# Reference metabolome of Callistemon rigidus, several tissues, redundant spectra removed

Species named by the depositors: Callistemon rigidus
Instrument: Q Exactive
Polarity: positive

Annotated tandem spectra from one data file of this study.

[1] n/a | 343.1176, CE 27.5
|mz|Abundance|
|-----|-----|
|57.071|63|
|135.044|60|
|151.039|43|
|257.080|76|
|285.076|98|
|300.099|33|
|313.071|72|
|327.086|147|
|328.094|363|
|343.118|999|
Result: Likely formula C19H18O6 ([M+H]+, ion C19H19O6+). Class: Flavonoids.
Peaks: m/z 343.118 C19H19O6+ precursor | m/z 328.094 C18H16O6+• | m/z 327.086 C18H15O6+ (CH4 lost) | m/z 313.071 C17H13O6+ (C2H6 lost) | m/z 285.076 C16H13O5+ (C3H6O lost) | m/z 257.080 C15H13O4+ (C4H6O2 lost) | m/z 151.039 C8H7O3+ | m/z 135.044 C8H7O2+ | m/z 57.071 C4H9+

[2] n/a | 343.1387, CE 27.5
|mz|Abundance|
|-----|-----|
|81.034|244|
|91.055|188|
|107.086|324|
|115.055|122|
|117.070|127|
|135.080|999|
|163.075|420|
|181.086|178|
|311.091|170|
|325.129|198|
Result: Ion formula C16H23O8+; adduct and structure open.
Peaks: m/z 325.129 C16H21O7+ (H2O lost) | m/z 181.086 C10H13O3+ | m/z 163.075 C10H11O2+ | m/z 135.080 C9H11O+ | m/z 117.070 C9H9+ | m/z 115.055 C9H7+ | m/z 107.086 C8H11+ | m/z 91.055 C7H7+ | m/z 81.034 C5H5O+

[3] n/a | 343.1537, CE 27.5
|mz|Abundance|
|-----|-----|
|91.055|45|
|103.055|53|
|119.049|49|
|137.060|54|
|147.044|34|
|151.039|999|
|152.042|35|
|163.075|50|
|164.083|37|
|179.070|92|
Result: Ion formula C20H23O5+; adduct and structure open.
Peaks: m/z 179.070 C10H11O3+ | m/z 163.075 C10H11O2+ | m/z 151.039 C8H7O3+ | m/z 137.060 C8H9O2+ | m/z 119.049 C8H7O+ | m/z 103.055 C8H7+ | m/z 91.055 C7H7+
